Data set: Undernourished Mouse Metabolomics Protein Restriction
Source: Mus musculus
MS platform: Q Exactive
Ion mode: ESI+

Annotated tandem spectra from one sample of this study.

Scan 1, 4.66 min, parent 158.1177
mz[158.1174]=162 = C8H16NO2+ precursor
mz[146.9610]=21
mz[130.1227]=63 = C7H16NO+ (loss of CO)
mz[130.0650]=23
mz[128.9504]=52
mz[112.1120]=999 = C7H14N+ (loss of CH2O2)
mz[102.0549]=248 = C4H8NO2+ (loss of C4H8)
mz[86.0963]=424 = C5H12N+ (loss of C3H4O2)
mz[70.0651]=100 = C4H8N+ (loss of C4H8O2)
mz[69.0699]=183 = C5H9+ (loss of C3H7NO2)
mz[56.0497]=446 = C3H6N+
mz[55.9346]=57
Interpretation: Ion C8H16NO2+, likely [M+H]+ of C8H15NO2; structure open.
Chance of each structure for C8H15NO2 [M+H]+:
- 0.13 2-(ethenylamino)-4-methylpentanoic acid, C=CNC(CC(C)C)C(=O)O
- 0.04 2-methyl-4-(2-methylpropyl)-1,3-oxazolidin-5-one, CC(C)CC1NC(C)OC1=O
- 0.83 not listed

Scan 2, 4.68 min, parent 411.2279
mz[411.2261]=57 = C24H31N2O4+ precursor
mz[305.1850]=95 = C17H25N2O3+
mz[304.1778]=23
mz[274.1432]=298 = C16H20NO3+
mz[214.1228]=24
mz[180.1017]=999 = C10H14NO2+
mz[168.1018]=115 = C9H14NO2+
mz[162.0912]=33
mz[138.0912]=448 = C8H12NO+
mz[121.0886]=27
mz[120.0804]=70 = C8H10N+
mz[108.0808]=106 = C7H10N+
mz[107.0490]=286 = C7H7O+
mz[79.0541]=21
Interpretation: Ion C24H31N2O4+, likely [M+H]+ of C24H30N2O4; structure open.

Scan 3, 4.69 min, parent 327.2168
mz[291.1948]=999 = C18H27O3+ (loss of 2 H2O)
mz[273.1844]=310 = C18H25O2+ (loss of 3 H2O)
mz[123.0802]=291 = C8H11O+
mz[119.0855]=314 = C9H11+
mz[109.0647]=279 = C7H9O+
mz[107.0852]=359 = C8H11+
mz[99.0803]=533 = C6H11O+
mz[97.0648]=396 = C6H9O+
mz[95.0853]=406 = C7H11+
mz[93.0699]=460 = C7H9+
mz[91.0541]=381 = C7H7+
mz[81.0698]=742 = C6H9+
mz[79.0542]=448 = C6H7+
mz[71.0492]=259 = C4H7O+
mz[69.0699]=332 = C5H9+
mz[67.0543]=532 = C5H7+
mz[57.0337]=403 = C3H5O+
mz[55.0544]=378 = C4H7+
Interpretation: Level 4: C18H31O5+.

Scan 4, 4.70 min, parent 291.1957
mz[291.1946]=999 = C18H27O3+ precursor
mz[273.1838]=614 = C18H25O2+ (loss of H2O)
mz[149.0956]=260 = C10H13O+
mz[135.0804]=366 = C9H11O+
mz[131.0857]=278 = C10H11+
mz[119.0853]=288 = C9H11+
mz[117.0697]=245 = C9H9+
mz[109.0646]=482 = C7H9O+
mz[107.0852]=337 = C8H11+
mz[105.0699]=311 = C8H9+
mz[95.0852]=486 = C7H11+
mz[95.0489]=244 = C6H7O+
mz[93.0698]=484 = C7H9+
mz[91.0540]=375 = C7H7+
mz[81.0698]=763 = C6H9+
mz[79.0541]=599 = C6H7+
mz[67.0542]=626 = C5H7+
mz[55.0544]=325 = C4H7+
Interpretation: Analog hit: FA 18:3;O2 | [M+H-H2O]+ | delta -2.0157 | -H2. Ion formula C18H27O3+. The formula is firmer than the structure. May be an in-source fragment of 3.

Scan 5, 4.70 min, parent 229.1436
mz[229.1430]=999 = C12H21O4+ precursor
mz[193.1222]=117 = C12H17O2+ (loss of 2 H2O)
mz[175.1117]=189 = C12H15O+ (loss of 3 H2O)
mz[165.1274]=353 = C11H17O+ (loss of CH2O2 + H2O)
mz[157.1005]=186 = C12H13+ (loss of H8O4)
mz[147.1167]=689 = C11H15+ (loss of CH6O4)
mz[123.1167]=205 = C9H15+
mz[121.1011]=187 = C9H13+
mz[119.0855]=280 = C9H11+
mz[109.0648]=135 = C7H9O+
mz[107.0854]=94 = C8H11+
mz[105.0697]=262 = C8H9+
mz[97.0647]=151 = C6H9O+
mz[93.0697]=108 = C7H9+
mz[91.0541]=208 = C7H7+
mz[81.0698]=495 = C6H9+
mz[79.0540]=108 = C6H7+
mz[67.0542]=149 = C5H7+
Interpretation: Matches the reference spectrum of FA 12:2;O2: C12H20O4, ion [M+H]+. Only the carbons, unsaturation and extra oxygens of the chain are known. Class: fatty acid.

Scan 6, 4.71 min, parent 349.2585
mz[313.2365]=187 = C18H33O4+ (loss of 2 H2O)
mz[295.2267]=580 = C18H31O3+ (loss of 3 H2O)
mz[277.2156]=999
mz[259.2046]=200
mz[135.1165]=327 = C10H15+
mz[121.1010]=381 = C9H13+
mz[119.0858]=167 = C9H11+
mz[109.1010]=205 = C8H13+
mz[107.0854]=345 = C8H11+
mz[95.0854]=541 = C7H11+
mz[93.0698]=467 = C7H9+
mz[91.0542]=216 = C7H7+
mz[83.0855]=205 = C6H11+
mz[81.0698]=680 = C6H9+
mz[79.0541]=295 = C6H7+
mz[69.0699]=388 = C5H9+
mz[67.0543]=436 = C5H7+
mz[55.0544]=292 = C4H7+
Interpretation: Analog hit: FA 18:1;O2 | [M+H]+ | delta +34.0055 | +H2O2. Ion C18H37O6+, neutral C18H36O6. The scaffold is a hypothesis.

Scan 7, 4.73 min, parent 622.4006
mz[622.3992]=71 = C27H60NO14+ precursor
mz[605.3752]=133 = C27H57O14+ (loss of NH3)
mz[344.1443]=52
mz[263.1380]=59
mz[201.1224]=82
mz[177.1121]=215 = C8H17O4+
mz[147.1015]=343 = C7H15O3+
mz[133.0858]=574 = C6H13O3+
mz[129.1021]=58
mz[120.0807]=89
mz[103.0753]=873 = C5H11O2+
mz[89.0596]=788 = C4H9O2+
mz[87.0439]=113 = C4H7O2+
mz[86.0964]=252
mz[84.0806]=119
mz[72.0808]=72
mz[70.0651]=246
mz[59.0493]=999 = C3H7O+
Interpretation: Composition C27H60NO14+; not identified further. Likely class: Organooxygen compounds.

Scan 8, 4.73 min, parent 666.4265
mz[666.4261]=120 = C29H64NO15+ precursor
mz[649.3980]=88 = C29H61O15+ (loss of NH3)
mz[221.1380]=64 = C10H21O5+
mz[177.1118]=191 = C8H17O4+
mz[175.0961]=35
mz[147.1014]=371 = C7H15O3+
mz[133.0857]=580 = C6H13O3+
mz[131.0702]=37
mz[129.1019]=33
mz[117.0909]=38
mz[103.0752]=860 = C5H11O2+
mz[89.0596]=844 = C4H9O2+
mz[87.0438]=124 = C4H7O2+
mz[86.0963]=77
mz[84.0808]=48
mz[73.0646]=49 = C4H9O+
mz[70.0651]=71
mz[59.0493]=999 = C3H7O+
Interpretation: Ion C29H64NO15+, likely [M+NH4]+ of C29H60O15; structure open. Likely class: Organooxygen compounds.
Chance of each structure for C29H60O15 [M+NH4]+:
- 0.49 COCCOCCOCCOCCOCCOCCOCCOCCOCCOCCOCCOCCOCCOCCO
- 0.51 not listed

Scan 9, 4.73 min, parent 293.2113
mz[293.2106]=884 = C18H29O3+ precursor
mz[275.1999]=590 = C18H27O2+ (loss of H2O)
mz[123.0805]=176 = C8H11O+
mz[120.0808]=320
mz[119.0856]=232 = C9H11+
mz[109.0647]=447 = C7H9O+
mz[107.0850]=173 = C8H11+
mz[105.0698]=224 = C8H9+
mz[99.0440]=169 = C5H7O2+
mz[95.0854]=274 = C7H11+
mz[95.0491]=246 = C6H7O+
mz[93.0697]=301 = C7H9+
mz[91.0540]=230 = C7H7+
mz[81.0698]=999 = C6H9+
mz[79.0541]=401 = C6H7+
mz[69.0698]=226 = C5H9+
mz[67.0542]=443 = C5H7+
mz[55.0544]=167 = C4H7+
Interpretation: Precursor ion composition C18H29O3+; no structure assigned.

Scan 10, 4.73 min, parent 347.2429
mz[311.2229]=266
mz[293.2104]=999 = C18H29O3+ (loss of 3 H2O)
mz[275.2000]=835 = C18H27O2+ (loss of H8O4)
mz[147.1166]=307 = C11H15+
mz[133.1010]=269 = C10H13+
mz[121.1011]=269 = C9H13+
mz[119.0856]=306 = C9H11+
mz[109.0648]=502 = C7H9O+
mz[107.0856]=321 = C8H11+
mz[105.0696]=274 = C8H9+
mz[97.0647]=289 = C6H9O+
mz[95.0855]=645 = C7H11+
mz[93.0699]=450 = C7H9+
mz[91.0541]=440 = C7H7+
mz[81.0698]=866 = C6H9+
mz[79.0541]=478 = C6H7+
mz[69.0698]=533 = C5H9+
mz[67.0543]=505 = C5H7+
Interpretation: Ion C18H35O6+, likely [M+H]+ of C18H34O6; structure open. Likely class: Fatty Acyls.

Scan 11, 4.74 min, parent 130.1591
mz[130.1589]=999 = C8H20N+ precursor
mz[113.9635]=27
mz[103.0540]=24
mz[102.0912]=24
mz[96.0093]=22
mz[88.1120]=564 = C5H14N+ (loss of C3H6)
mz[87.0040]=172
mz[86.0962]=34 = C5H12N+ (loss of C3H8)
mz[85.0645]=47
mz[84.0806]=109
mz[84.0443]=72
mz[77.9987]=40
mz[74.0963]=80 = C4H12N+ (loss of C4H8)
mz[74.0235]=154
mz[67.0541]=14
mz[57.0701]=65 = C4H9+ (loss of C4H11N)
Interpretation: Composition C8H20N+; not identified further. Likely class: Organonitrogen compounds.

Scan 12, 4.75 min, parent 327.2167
mz[291.1948]=999
mz[273.1848]=328
mz[221.1537]=233
mz[131.0849]=251 = C10H11+
mz[123.0801]=333 = C8H11O+
mz[119.0854]=262 = C9H11+
mz[109.0648]=273 = C7H9O+
mz[107.0854]=335 = C8H11+
mz[105.0698]=276 = C8H9+
mz[95.0853]=387 = C7H11+
mz[93.0697]=461 = C7H9+
mz[91.0539]=279 = C7H7+
mz[81.0697]=655 = C6H9+
mz[79.0542]=461 = C6H7+
mz[69.0699]=289 = C5H9+
mz[67.0542]=538 = C5H7+
mz[57.0337]=264 = C3H5O+
mz[55.0544]=355 = C4H7+
Interpretation: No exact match. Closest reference: FA 18:3;O2 ([M+H-H2O]+ 293.2111), shifted by +34.0055 (+H2O2). That gives C18H31O5+. Likely change: two hydroxyls across a double bond. Treat the relationship as a lead only.

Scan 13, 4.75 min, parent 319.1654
mz[319.1649]=53 = C17H23N2O4+ precursor
mz[301.1539]=197 = C17H21N2O3+ (loss of H2O)
mz[291.1700]=40
mz[273.1591]=224 = C16H21N2O2+ (loss of CH2O2)
mz[194.0810]=431 = C10H12NO3+
mz[176.0706]=70 = C10H10NO2+
mz[166.0861]=791 = C9H12NO2+
mz[149.0840]=32
mz[148.0755]=999 = C9H10NO+
mz[136.0753]=34
mz[135.0679]=54
mz[134.0600]=148 = C8H8NO+
mz[132.0807]=58 = C9H10N+
mz[124.0755]=84 = C7H10NO+
mz[120.0808]=33
mz[107.0729]=25
mz[106.0650]=137 = C7H8N+
mz[93.0697]=26
Interpretation: Ion C17H23N2O4+, likely [M+H]+ of C17H22N2O4; structure open.

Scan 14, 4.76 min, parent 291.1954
mz[291.1949]=999 = C18H27O3+ precursor
mz[273.1848]=466 = C18H25O2+ (loss of H2O)
mz[166.0860]=334
mz[145.1007]=229 = C11H13+
mz[135.0802]=259 = C9H11O+
mz[109.0644]=346 = C7H9O+
mz[107.0853]=230 = C8H11+
mz[107.0489]=229 = C7H7O+
mz[105.0699]=284 = C8H9+
mz[95.0853]=443 = C7H11+
mz[95.0489]=230 = C6H7O+
mz[93.0698]=363 = C7H9+
mz[91.0540]=346 = C7H7+
mz[81.0698]=625 = C6H9+
mz[79.0542]=398 = C6H7+
mz[69.0698]=229 = C5H9+
mz[67.0543]=417 = C5H7+
mz[55.0545]=311 = C4H7+
Interpretation: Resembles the [M+H-H2O]+ spectrum of FA 18:3;O2 (m/z 293.2111); the precursor differs by -H2. That gives C18H27O3+. The scaffold is a hypothesis. Possibly an in-source product of 12.

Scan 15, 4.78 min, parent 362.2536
mz[309.2052]=675 = C18H29O4+ (loss of 2 H2O + NH3)
mz[291.1948]=999 = C18H27O3+ (loss of H9NO3)
mz[273.1845]=320 = C18H25O2+ (loss of H11NO4)
mz[173.1172]=328 = C9H17O3+
mz[137.0960]=454 = C9H13O+
mz[121.1012]=291 = C9H13+
mz[119.0854]=255 = C9H11+
mz[109.1011]=264 = C8H13+
mz[107.0855]=379 = C8H11+
mz[105.0698]=255 = C8H9+
mz[95.0854]=393 = C7H11+
mz[93.0698]=507 = C7H9+
mz[91.0541]=827 = C7H7+
mz[81.0698]=712 = C6H9+
mz[79.0541]=471 = C6H7+
mz[69.0698]=410 = C5H9+
mz[67.0542]=567 = C5H7+
mz[55.0544]=345 = C4H7+
Interpretation: Composition C18H36NO6+; not identified further.

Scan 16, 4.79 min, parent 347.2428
mz[293.2105]=999 = C18H29O3+ (loss of 3 H2O)
mz[275.2000]=863 = C18H27O2+ (loss of H8O4)
mz[133.1010]=277 = C10H13+
mz[127.0751]=292 = C7H11O2+
mz[123.0804]=514 = C8H11O+
mz[119.0855]=282 = C9H11+
mz[109.0647]=412 = C7H9O+
mz[107.0854]=291 = C8H11+
mz[105.0698]=344 = C8H9+
mz[99.0803]=394 = C6H11O+
mz[95.0854]=425 = C7H11+
mz[93.0698]=403 = C7H9+
mz[91.0541]=287 = C7H7+
mz[81.0697]=651 = C6H9+
mz[79.0541]=336 = C6H7+
mz[71.0491]=442 = C4H7O+
mz[69.0698]=322 = C5H9+
mz[67.0542]=395 = C5H7+
Interpretation: Ion C18H35O6+, likely [M+H]+ of C18H34O6; structure open. Likely class: Fatty Acyls.

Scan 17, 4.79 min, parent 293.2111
mz[293.2108]=999 = C18H29O3+ precursor
mz[275.2001]=761 = C18H27O2+ (loss of H2O)
mz[133.1011]=198 = C10H13+
mz[123.0804]=594 = C8H11O+
mz[120.0807]=200
mz[109.0647]=246 = C7H9O+
mz[107.0855]=288 = C8H11+
mz[105.0700]=308 = C8H9+
mz[95.0853]=328 = C7H11+
mz[95.0490]=233 = C6H7O+
mz[93.0698]=395 = C7H9+
mz[91.0541]=281 = C7H7+
mz[81.0698]=808 = C6H9+
mz[81.0334]=326 = C5H5O+
mz[79.0541]=447 = C6H7+
mz[69.0699]=289 = C5H9+
mz[67.0543]=499 = C5H7+
mz[55.0545]=210 = C4H7+
Interpretation: Level 4: C18H29O3+. Co-elutes with 16, which gives this ion as a fragment: possibly formed in the source.

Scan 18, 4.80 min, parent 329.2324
mz[293.2104]=733 = C18H29O3+ (loss of 2 H2O)
mz[275.1998]=999 = C18H27O2+ (loss of 3 H2O)
mz[147.1164]=321 = C11H15+
mz[125.0960]=578 = C8H13O+
mz[123.0801]=411 = C8H11O+
mz[121.1009]=340 = C9H13+
mz[107.0854]=374 = C8H11+
mz[105.0698]=407 = C8H9+
mz[99.0804]=339 = C6H11O+
mz[95.0854]=497 = C7H11+
mz[93.0697]=535 = C7H9+
mz[91.0541]=439 = C7H7+
mz[81.0698]=842 = C6H9+
mz[79.0541]=480 = C6H7+
mz[71.0491]=331 = C4H7O+
mz[69.0699]=411 = C5H9+
mz[67.0542]=518 = C5H7+
mz[57.0336]=368 = C3H5O+
Interpretation: Composition C18H33O5+; not identified further.

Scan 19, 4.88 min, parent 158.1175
mz[158.1174]=192 = C8H16NO2+ precursor
mz[146.9613]=24
mz[130.1229]=64 = C7H16NO+ (loss of CO)
mz[130.0650]=26
mz[128.9506]=33
mz[112.1120]=999 = C7H14N+ (loss of CH2O2)
mz[102.0549]=241 = C4H8NO2+ (loss of C4H8)
mz[86.0963]=355 = C5H12N+ (loss of C3H4O2)
mz[83.0853]=25
mz[70.0650]=94 = C4H8N+ (loss of C4H8O2)
mz[69.0699]=214 = C5H9+ (loss of C3H7NO2)
mz[56.0497]=480 = C3H6N+
mz[55.9346]=51
Interpretation: Ion C8H16NO2+, likely [M+H]+ of C8H15NO2; structure open.
Chance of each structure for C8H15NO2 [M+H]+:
- 0.13 2-(ethenylamino)-4-methylpentanoic acid, C=CNC(CC(C)C)C(=O)O
- 0.04 2-methyl-4-(2-methylpropyl)-1,3-oxazolidin-5-one, CC(C)CC1NC(C)OC1=O
- 0.83 not listed

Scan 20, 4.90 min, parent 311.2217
mz[293.2104]=741 = C18H29O3+ (loss of H2O)
mz[275.2000]=999 = C18H27O2+ (loss of 2 H2O)
mz[133.1011]=396 = C10H13+
mz[127.0754]=371 = C7H11O2+
mz[125.0962]=360 = C8H13O+
mz[119.0854]=363 = C9H11+
mz[107.0855]=380 = C8H11+
mz[105.0699]=387 = C8H9+
mz[99.0803]=981 = C6H11O+
mz[95.0854]=506 = C7H11+
mz[93.0698]=558 = C7H9+
mz[91.0541]=371 = C7H7+
mz[83.0854]=452 = C6H11+
mz[81.0698]=713 = C6H9+
mz[79.0541]=479 = C6H7+
mz[67.0542]=557 = C5H7+
mz[57.0337]=556 = C3H5O+
mz[55.0545]=479 = C4H7+
Interpretation: Composition C18H31O4+; not identified further.

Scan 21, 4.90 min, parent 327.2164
mz[291.1948]=999 = C18H27O3+ (loss of 2 H2O)
mz[273.1842]=236 = C18H25O2+ (loss of 3 H2O)
mz[149.0959]=174 = C10H13O+
mz[123.0804]=322 = C8H11O+
mz[119.0856]=147 = C9H11+
mz[109.0646]=197 = C7H9O+
mz[107.0853]=203 = C8H11+
mz[107.0490]=151 = C7H7O+
mz[105.0698]=149 = C8H9+
mz[99.0805]=149 = C6H11O+
mz[95.0854]=242 = C7H11+
mz[93.0699]=281 = C7H9+
mz[81.0698]=340 = C6H9+
mz[79.0542]=242 = C6H7+
mz[69.0699]=166 = C5H9+
mz[67.0542]=287 = C5H7+
mz[57.0336]=209 = C3H5O+
mz[55.0545]=213 = C4H7+
Interpretation: Composition C18H31O5+; not identified further.

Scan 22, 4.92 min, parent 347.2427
mz[311.2212]=317 = C18H31O4+ (loss of 2 H2O)
mz[293.2106]=999 = C18H29O3+ (loss of 3 H2O)
mz[275.2001]=871 = C18H27O2+ (loss of H8O4)
mz[207.1375]=316
mz[123.0803]=398 = C8H11O+
mz[119.0855]=310 = C9H11+
mz[109.0647]=424 = C7H9O+
mz[107.0854]=315 = C8H11+
mz[105.0697]=429 = C8H9+
mz[99.0803]=348 = C6H11O+
mz[95.0854]=516 = C7H11+
mz[93.0697]=463 = C7H9+
mz[91.0541]=392 = C7H7+
mz[81.0698]=767 = C6H9+
mz[79.0541]=447 = C6H7+
mz[71.0491]=390 = C4H7O+
mz[69.0698]=468 = C5H9+
mz[67.0543]=482 = C5H7+
Interpretation: Ion C18H35O6+, likely [M+H]+ of C18H34O6; structure open. Likely class: Fatty Acyls.

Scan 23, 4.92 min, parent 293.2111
mz[293.2108]=963 = C18H29O3+ precursor
mz[275.2000]=744 = C18H27O2+ (loss of H2O)
mz[151.1114]=375 = C10H15O+
mz[133.1009]=270 = C10H13+
mz[123.0801]=248 = C8H11O+
mz[119.0855]=330 = C9H11+
mz[109.0647]=415 = C7H9O+
mz[107.0855]=380 = C8H11+
mz[105.0696]=384 = C8H9+
mz[95.0854]=665 = C7H11+
mz[95.0490]=375 = C6H7O+
mz[93.0698]=311 = C7H9+
mz[91.0541]=424 = C7H7+
mz[81.0697]=999 = C6H9+
mz[79.0541]=495 = C6H7+
mz[69.0698]=238 = C5H9+
mz[67.0542]=511 = C5H7+
mz[55.0545]=278 = C4H7+
Interpretation: Formula only (level 4): ion C18H29O3+; adduct uncertain. Co-elutes with 20, which gives this ion as a fragment: possibly formed in the source.

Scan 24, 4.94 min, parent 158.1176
mz[158.1172]=147 = C8H16NO2+ precursor
mz[130.1223]=67 = C7H16NO+ (loss of CO)
mz[130.0650]=31
mz[128.9505]=33
mz[112.1119]=999 = C7H14N+ (loss of CH2O2)
mz[102.0548]=263 = C4H8NO2+ (loss of C4H8)
mz[86.0962]=370 = C5H12N+ (loss of C3H4O2)
mz[83.0854]=27
mz[70.0650]=91 = C4H8N+ (loss of C4H8O2)
mz[69.0698]=190 = C5H9+ (loss of C3H7NO2)
mz[56.0497]=443 = C3H6N+
mz[55.9345]=45
mz[55.0544]=24
Interpretation: Ion C8H16NO2+, likely [M+H]+ of C8H15NO2; structure open.
Chance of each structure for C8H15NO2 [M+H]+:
- 0.13 2-(ethenylamino)-4-methylpentanoic acid, C=CNC(CC(C)C)C(=O)O
- 0.04 2-methyl-4-(2-methylpropyl)-1,3-oxazolidin-5-one, CC(C)CC1NC(C)OC1=O
- 0.83 not listed

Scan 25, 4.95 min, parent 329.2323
mz[293.2103]=912 = C18H29O3+ (loss of 2 H2O)
mz[275.2000]=999 = C18H27O2+ (loss of 3 H2O)
mz[133.1010]=374 = C10H13+
mz[123.0803]=410 = C8H11O+
mz[121.1009]=380 = C9H13+
mz[119.0857]=378 = C9H11+
mz[109.0646]=356 = C7H9O+
mz[107.0855]=390 = C8H11+
mz[105.0698]=533 = C8H9+
mz[99.0803]=395 = C6H11O+
mz[95.0854]=723 = C7H11+
mz[93.0697]=576 = C7H9+
mz[91.0540]=578 = C7H7+
mz[81.0698]=933 = C6H9+
mz[79.0542]=670 = C6H7+
mz[71.0490]=354 = C4H7O+
mz[69.0698]=548 = C5H9+
mz[67.0543]=632 = C5H7+
Interpretation: Composition C18H33O5+; not identified further.
Chance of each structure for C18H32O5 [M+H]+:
- 0.13 CCC(O)C1CC(O)C(CC=CCCCCCCCC(=O)O)O1
- 0.10 12-(5-ethyloxolan-2-yl)-7,12-dihydroxydodec-9-enoic acid, CCC1CCC(C(O)CC=CCC(O)CCCCCC(=O)O)O1
- 0.06 CCC1OC(C(O)CC=CCCCCCCCC(=O)O)CC1O (in silico)
- 0.71 not listed

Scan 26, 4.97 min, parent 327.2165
mz[309.2042]=210
mz[291.1950]=999 = C18H27O3+ (loss of 2 H2O)
mz[273.1844]=280 = C18H25O2+ (loss of 3 H2O)
mz[131.0852]=220 = C10H11+
mz[123.0806]=213 = C8H11O+
mz[109.0646]=280 = C7H9O+
mz[107.0855]=257 = C8H11+
mz[105.0698]=227 = C8H9+
mz[97.0645]=211 = C6H9O+
mz[95.0853]=329 = C7H11+
mz[93.0697]=400 = C7H9+
mz[91.0540]=285 = C7H7+
mz[81.0697]=530 = C6H9+
mz[79.0541]=362 = C6H7+
mz[69.0697]=232 = C5H9+
mz[67.0542]=334 = C5H7+
mz[57.0337]=234
mz[55.0544]=268 = C4H7+
Interpretation: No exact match. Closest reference: FA 18:2;O3 ([M+H-H2O]+ 311.2217), shifted by +15.9949 (+O). Ion formula C18H31O5+. Suggests an extra oxygen (hydroxylated or oxidized form). The link is tentative.

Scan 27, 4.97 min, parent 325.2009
mz[325.2013]=324 = C18H29O5+ precursor
mz[307.1888]=248
mz[289.1792]=383 = C18H25O3+ (loss of 2 H2O)
mz[144.0808]=235
mz[109.0646]=158 = C7H9O+
mz[107.0854]=145 = C8H11+
mz[107.0491]=319 = C7H7O+
mz[105.0698]=174 = C8H9+
mz[95.0854]=189 = C7H11+
mz[95.0491]=143 = C6H7O+
mz[93.0697]=260 = C7H9+
mz[91.0543]=148 = C7H7+
mz[83.0490]=999 = C5H7O+
mz[81.0698]=276 = C6H9+
mz[79.0541]=207 = C6H7+
mz[69.0697]=135 = C5H9+
mz[67.0543]=214 = C5H7+
mz[55.0545]=365 = C4H7+
Interpretation: Composition C18H29O5+; not identified further.

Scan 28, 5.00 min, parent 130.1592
mz[130.1590]=999 = C8H20N+ precursor
mz[113.9637]=30
mz[103.0540]=41
mz[102.0915]=23
mz[96.0095]=14
mz[88.1120]=583 = C5H14N+ (loss of C3H6)
mz[88.0391]=14
mz[87.0039]=167
mz[86.0964]=27 = C5H12N+ (loss of C3H8)
mz[85.0647]=36
mz[84.0807]=105
mz[84.0443]=48
mz[77.9987]=25
mz[74.0963]=71 = C4H12N+ (loss of C4H8)
mz[74.0236]=163
mz[67.0543]=17
mz[57.0701]=72 = C4H9+ (loss of C4H11N)
Interpretation: Composition C8H20N+; not identified further. Likely class: Organonitrogen compounds.

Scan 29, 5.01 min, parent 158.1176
mz[158.1174]=169 = C8H16NO2+ precursor
mz[130.1226]=64 = C7H16NO+ (loss of CO)
mz[128.9506]=29
mz[112.1120]=999 = C7H14N+ (loss of CH2O2)
mz[102.0548]=250 = C4H8NO2+ (loss of C4H8)
mz[86.0963]=424 = C5H12N+ (loss of C3H4O2)
mz[83.0852]=31
mz[70.0650]=104 = C4H8N+ (loss of C4H8O2)
mz[69.0698]=192 = C5H9+ (loss of C3H7NO2)
mz[56.0497]=460 = C3H6N+
mz[55.9346]=39
mz[55.0543]=21
Interpretation: Ion C8H16NO2+, likely [M+H]+ of C8H15NO2; structure open.
Chance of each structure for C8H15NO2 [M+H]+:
- 0.13 2-(ethenylamino)-4-methylpentanoic acid, C=CNC(CC(C)C)C(=O)O
- 0.04 2-methyl-4-(2-methylpropyl)-1,3-oxazolidin-5-one, CC(C)CC1NC(C)OC1=O
- 0.83 not listed
